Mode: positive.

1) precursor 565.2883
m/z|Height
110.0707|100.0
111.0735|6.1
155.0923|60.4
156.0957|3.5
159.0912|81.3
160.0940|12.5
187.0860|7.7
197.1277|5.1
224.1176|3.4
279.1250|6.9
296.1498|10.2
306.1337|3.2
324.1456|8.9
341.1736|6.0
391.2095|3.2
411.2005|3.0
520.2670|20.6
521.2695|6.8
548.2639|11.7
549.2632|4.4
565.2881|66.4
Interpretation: Ion C28H37N8O5+, likely [M+H]+ of C28H36N8O5; structure open. Likely class: Polypeptides. Estimated probability 1.00. RT 3.8 min.
Candidates for C28H36N8O5 [M+H]+, with the chance of each: CC(C)CC(NC(=O)C1CCC(=O)N1)C(=O)NC(Cc1c[nH]c2ccccc12)C(=O)NC(Cc1cnc[nH]1)C(N)=O (in silico) (0.12); CCC(C)C(NC(=O)C1CCC(=O)N1)C(=O)NC(Cc1c[nH]c2ccccc12)C(=O)NC(Cc1cnc[nH]1)C(N)=O (in silico) (0.06); none of these (0.82)

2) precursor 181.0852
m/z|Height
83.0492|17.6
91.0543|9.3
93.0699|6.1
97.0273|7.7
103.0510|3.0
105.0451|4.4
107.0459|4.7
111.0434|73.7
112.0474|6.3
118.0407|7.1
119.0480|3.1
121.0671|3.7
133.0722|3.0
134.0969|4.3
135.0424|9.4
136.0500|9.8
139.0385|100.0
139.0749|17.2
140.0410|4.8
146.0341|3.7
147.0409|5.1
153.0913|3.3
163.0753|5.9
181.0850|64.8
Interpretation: Ion C10H13O3+, likely [M+H]+ of C10H12O3; structure open. Estimated probability 0.94. RT 3.9 min.

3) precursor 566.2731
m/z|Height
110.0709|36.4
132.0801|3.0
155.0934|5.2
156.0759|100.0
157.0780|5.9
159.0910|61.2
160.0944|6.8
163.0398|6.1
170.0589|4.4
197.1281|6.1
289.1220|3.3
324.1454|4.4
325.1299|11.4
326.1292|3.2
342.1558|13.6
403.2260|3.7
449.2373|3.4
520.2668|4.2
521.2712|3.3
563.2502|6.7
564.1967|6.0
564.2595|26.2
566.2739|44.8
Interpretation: Fragments: 342.1558 C17H20N5O3+, 197.1281 C10H17N2O2+, 170.0589 C11H8NO+, 159.0910 C10H11N2+, 156.0759 C6H10N3O2+, 110.0709 C5H8N3+. Ion C28H36N7O6+, likely [M+H]+ of C28H35N7O6; structure open. Likely class: Polypeptides. Estimated probability 0.99. RT 3.9 min.
Candidates for C28H35N7O6 [M+H]+, with the chance of each: CCC(C)C(NC(=O)C1CCC(=O)N1)C(=O)NC(Cc1c[nH]c2ccccc12)C(=O)NC(Cc1cnc[nH]1)C(=O)O (in silico) (0.16); CC(C)CC(NC(=O)C1CCC(=O)N1)C(=O)NC(Cc1c[nH]c2ccccc12)C(=O)NC(Cc1cnc[nH]1)C(=O)O (in silico) (0.06); none of these (0.78)

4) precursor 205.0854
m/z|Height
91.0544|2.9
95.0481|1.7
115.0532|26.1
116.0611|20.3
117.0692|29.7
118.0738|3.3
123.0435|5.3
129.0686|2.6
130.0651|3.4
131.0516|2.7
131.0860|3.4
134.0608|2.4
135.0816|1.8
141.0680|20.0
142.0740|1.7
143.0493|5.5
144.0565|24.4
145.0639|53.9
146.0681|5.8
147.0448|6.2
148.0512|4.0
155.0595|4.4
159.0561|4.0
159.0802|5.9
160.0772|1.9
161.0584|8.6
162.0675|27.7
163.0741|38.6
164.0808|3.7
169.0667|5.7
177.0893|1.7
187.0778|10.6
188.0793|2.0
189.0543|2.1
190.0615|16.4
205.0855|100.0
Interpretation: Peaks explained: 163.0741 C10H11O2+, 145.0639 C10H9O+, 117.0692 C9H9+, 115.0532 C9H7+. Composition C12H13O3+; not identified further. Estimated probability 1.00. RT 3.9 min.

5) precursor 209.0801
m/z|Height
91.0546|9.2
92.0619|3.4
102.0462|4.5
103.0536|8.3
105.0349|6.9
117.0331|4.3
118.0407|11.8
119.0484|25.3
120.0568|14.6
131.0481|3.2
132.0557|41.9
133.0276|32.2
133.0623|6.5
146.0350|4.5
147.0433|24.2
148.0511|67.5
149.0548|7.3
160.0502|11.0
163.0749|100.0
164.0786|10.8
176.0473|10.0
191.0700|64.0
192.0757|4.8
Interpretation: Neutral formula C11H12O4 ([M+H]+); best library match 3,4-Dimethoxycinnamic acid, SMILES COc1ccc(C=CC(=O)O)cc1OC. Isomers are not excluded. (Cinnamic acids and derivatives). RT 4.3 min.

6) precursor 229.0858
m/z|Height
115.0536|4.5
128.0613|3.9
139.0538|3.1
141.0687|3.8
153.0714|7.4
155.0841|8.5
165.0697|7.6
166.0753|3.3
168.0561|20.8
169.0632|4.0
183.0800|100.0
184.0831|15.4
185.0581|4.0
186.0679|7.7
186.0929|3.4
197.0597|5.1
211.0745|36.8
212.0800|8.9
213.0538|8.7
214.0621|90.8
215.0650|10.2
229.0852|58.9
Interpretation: Fragment formulas: 213.0538 C13H9O3+, 211.0745 C14H11O2+, 183.0800 C13H11O+. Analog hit: 1,6-Dihydroxy-3,8-dimethylxanthone | Cc1cc(O)c2c(=O)c3c(C)cc(O)cc3oc2c1 | [M+H]+ | delta -27.9949 | -CO. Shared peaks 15, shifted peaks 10. Ion C14H13O3+, neutral C14H12O3. The link is tentative. RT 4.4 min.

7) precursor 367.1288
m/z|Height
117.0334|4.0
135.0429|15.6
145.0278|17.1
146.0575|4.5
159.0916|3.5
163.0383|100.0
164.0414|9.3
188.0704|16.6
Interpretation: Characteristic ions: 163.0383 caffeoyl acylium. [M+H]+, C20H18N2O5, O=C(C=Cc1ccc(O)c(O)c1)NC(Cc1c[nH]c2ccccc12)C(=O)O, N-Caffeoyltryptophan [level 2] Isomers are not excluded. (Organic acids and derivatives > Carboxylic acids and derivatives). RT 4.5 min.

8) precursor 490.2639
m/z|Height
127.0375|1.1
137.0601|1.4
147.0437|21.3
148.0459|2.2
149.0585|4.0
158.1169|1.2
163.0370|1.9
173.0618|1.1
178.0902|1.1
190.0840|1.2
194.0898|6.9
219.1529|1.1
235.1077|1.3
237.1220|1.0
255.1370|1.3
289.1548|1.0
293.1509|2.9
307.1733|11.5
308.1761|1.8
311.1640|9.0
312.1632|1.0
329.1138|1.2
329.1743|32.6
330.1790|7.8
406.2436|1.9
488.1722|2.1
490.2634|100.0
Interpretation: No annotation. RT 4.5 min.

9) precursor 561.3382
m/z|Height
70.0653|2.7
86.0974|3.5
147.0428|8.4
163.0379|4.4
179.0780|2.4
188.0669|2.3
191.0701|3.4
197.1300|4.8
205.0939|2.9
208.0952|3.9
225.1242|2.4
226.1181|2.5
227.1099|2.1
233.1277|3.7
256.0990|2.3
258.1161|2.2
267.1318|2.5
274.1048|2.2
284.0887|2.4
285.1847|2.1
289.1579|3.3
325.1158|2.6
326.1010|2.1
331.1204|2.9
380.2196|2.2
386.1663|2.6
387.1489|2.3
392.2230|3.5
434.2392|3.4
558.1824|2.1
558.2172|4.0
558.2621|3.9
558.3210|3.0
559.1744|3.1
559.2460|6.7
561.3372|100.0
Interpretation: Unassigned. RT 4.5 min.

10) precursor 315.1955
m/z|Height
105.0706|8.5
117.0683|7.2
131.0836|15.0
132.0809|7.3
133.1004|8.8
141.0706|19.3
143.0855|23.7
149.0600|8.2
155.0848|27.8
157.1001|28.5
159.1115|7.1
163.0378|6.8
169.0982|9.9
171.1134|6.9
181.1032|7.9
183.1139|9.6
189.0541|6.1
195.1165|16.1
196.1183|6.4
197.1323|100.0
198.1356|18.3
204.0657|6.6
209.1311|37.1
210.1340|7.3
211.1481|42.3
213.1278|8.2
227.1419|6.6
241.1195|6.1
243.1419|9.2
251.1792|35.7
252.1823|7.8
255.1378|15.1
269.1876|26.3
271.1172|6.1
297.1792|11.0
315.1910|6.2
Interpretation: Composition C20H27O3+; not identified further. Estimated probability 1.00. RT 4.6 min.

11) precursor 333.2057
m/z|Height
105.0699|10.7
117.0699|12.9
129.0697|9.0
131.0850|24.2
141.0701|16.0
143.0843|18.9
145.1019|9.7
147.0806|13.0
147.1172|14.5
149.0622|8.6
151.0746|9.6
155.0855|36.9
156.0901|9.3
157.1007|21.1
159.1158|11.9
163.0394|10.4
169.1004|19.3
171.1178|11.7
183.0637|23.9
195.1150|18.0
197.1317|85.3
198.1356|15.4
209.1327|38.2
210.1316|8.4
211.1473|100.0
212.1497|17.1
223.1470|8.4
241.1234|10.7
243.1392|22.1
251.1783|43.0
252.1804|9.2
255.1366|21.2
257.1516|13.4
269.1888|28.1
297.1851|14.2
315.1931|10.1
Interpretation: Peaks explained: 211.1473 C16H19+, 197.1317 C15H17+. Composition C20H29O4+; not identified further. Estimated probability 1.00. RT 4.6 min.

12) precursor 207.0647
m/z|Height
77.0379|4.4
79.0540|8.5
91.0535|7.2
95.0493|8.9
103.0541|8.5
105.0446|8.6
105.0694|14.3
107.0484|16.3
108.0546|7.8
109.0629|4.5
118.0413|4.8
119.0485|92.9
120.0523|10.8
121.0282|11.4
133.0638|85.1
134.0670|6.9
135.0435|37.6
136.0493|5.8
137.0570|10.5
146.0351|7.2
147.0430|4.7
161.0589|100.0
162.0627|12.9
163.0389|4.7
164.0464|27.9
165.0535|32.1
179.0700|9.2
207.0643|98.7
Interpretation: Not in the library, but it fragments like 2-(2-acetyl-3-hydroxy-5-methoxyphenyl)acetic acid (COc1cc(O)c(C(C)=O)c(CC(=O)O)c1) offset by -18.0106 = -H2O. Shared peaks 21, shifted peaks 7. Ion formula C11H11O4+. The scaffold is a hypothesis. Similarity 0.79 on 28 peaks. RT 4.7 min.

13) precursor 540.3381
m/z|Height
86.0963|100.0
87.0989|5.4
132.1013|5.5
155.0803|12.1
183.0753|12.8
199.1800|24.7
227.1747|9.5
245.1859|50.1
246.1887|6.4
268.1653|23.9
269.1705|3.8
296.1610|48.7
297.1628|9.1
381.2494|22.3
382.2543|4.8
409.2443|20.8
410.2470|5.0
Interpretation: Ion C26H46N5O7+, likely [M+H]+ of C26H45N5O7; structure open. Likely class: Polypeptides. Estimated probability 0.90. RT 4.7 min.

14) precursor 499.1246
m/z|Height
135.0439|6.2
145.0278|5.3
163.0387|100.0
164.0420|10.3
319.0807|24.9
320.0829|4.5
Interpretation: Isochlorogenic acid A, O=C(C=Cc1ccc(O)c(O)c1)OC1CC(O)(C(=O)O)CC(OC(=O)C=Cc2ccc(O)c(O)c2)C1O or a close isomer (C25H24O12, [M+H-H2O]+). Likely class: Organooxygen compounds. Estimated probability 0.93. RT 4.7 min.
Candidates, with the chance of each: Isochlorogenic acid A, O=C(C=Cc1ccc(O)c(O)c1)OC1CC(O)(C(=O)O)CC(OC(=O)C=Cc2ccc(O)c(O)c2)C1O as [M+H-H2O]+ (0.32); 3,4-di-O-caffeoylquinic acid, O=C(C=Cc1ccc(O)c(O)c1)OC1CC(O)(C(=O)O)CC(O)C1OC(=O)C=Cc1ccc(O)c(O)c1 as [M+H-H2O]+ (0.06); Cynarin, O=C(C=Cc1ccc(O)c(O)c1)OC1CC(OC(=O)C=Cc2ccc(O)c(O)c2)(C(=O)O)CC(O)C1O as [M+H-H2O]+ (0.06); 3,4-Dicaffeoyl-1,5-quinolactone, O=C(C=Cc1ccc(O)c(O)c1)OC1CC2(O)CC(OC2=O)C1OC(=O)C=Cc1ccc(O)c(O)c1 as [M+H]+ (0.05); none of these (0.51)

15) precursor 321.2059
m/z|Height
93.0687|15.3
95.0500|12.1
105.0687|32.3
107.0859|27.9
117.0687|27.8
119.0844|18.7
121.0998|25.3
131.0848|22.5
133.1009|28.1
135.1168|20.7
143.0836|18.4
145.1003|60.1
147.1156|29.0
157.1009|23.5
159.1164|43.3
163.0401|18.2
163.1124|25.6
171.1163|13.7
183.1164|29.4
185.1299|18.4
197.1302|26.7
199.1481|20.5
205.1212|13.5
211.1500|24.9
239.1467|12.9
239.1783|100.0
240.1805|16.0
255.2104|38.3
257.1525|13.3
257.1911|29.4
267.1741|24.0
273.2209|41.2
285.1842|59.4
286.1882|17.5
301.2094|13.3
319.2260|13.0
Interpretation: Ion C19H29O4+, likely [M+H]+ of C19H28O4; structure open. Estimated probability 0.93. RT 4.7 min.

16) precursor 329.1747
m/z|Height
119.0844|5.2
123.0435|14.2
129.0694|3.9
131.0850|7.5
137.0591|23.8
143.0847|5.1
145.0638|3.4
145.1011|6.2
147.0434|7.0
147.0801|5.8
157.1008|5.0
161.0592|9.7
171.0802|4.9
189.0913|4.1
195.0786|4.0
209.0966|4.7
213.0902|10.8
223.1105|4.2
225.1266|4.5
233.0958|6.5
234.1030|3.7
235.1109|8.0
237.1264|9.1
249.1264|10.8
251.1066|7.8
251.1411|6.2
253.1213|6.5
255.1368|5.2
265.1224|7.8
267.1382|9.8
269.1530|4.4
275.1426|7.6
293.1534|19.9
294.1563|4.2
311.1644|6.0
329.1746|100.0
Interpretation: Composition C20H25O4+; not identified further. Estimated probability 0.99. RT 4.8 min.

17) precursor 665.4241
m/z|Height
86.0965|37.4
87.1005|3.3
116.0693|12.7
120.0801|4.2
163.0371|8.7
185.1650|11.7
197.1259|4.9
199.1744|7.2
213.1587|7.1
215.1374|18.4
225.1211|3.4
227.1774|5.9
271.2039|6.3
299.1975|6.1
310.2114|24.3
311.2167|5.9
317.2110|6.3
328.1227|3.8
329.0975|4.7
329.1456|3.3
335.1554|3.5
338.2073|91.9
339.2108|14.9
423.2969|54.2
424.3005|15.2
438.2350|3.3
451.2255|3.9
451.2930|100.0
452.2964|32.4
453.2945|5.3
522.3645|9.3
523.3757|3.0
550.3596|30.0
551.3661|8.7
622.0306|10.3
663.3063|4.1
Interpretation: Assigned ions: 451.2930 C23H39N4O5+, 338.2073 C17H28N3O4+, 86.0965 C5H12N+. Ion C33H57N6O8+, likely [M+H]+ of C33H56N6O8; structure open. Estimated probability 0.96. RT 4.9 min.

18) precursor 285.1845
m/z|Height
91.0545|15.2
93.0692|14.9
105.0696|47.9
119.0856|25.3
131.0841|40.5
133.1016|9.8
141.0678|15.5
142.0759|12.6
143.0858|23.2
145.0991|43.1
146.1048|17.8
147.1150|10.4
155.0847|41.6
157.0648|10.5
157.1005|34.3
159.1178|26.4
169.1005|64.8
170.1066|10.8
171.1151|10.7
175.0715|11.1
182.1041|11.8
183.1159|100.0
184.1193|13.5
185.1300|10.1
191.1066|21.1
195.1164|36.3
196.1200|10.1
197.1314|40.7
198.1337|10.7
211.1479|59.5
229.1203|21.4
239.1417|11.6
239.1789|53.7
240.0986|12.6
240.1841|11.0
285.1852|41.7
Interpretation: Composition C19H25O2+; not identified further. Estimated probability 0.99. RT 4.9 min.

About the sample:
Source given for the study: food fermentation metagenome
MS platform: maXis
Preparation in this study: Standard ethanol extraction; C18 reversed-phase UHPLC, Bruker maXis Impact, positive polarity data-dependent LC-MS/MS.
Sample: method: maXis Impact, C18 RP-UHPLC, positive mode LC-MS/MS; extract: ethanol
Title: GFOP - Food - Plate4 fermented
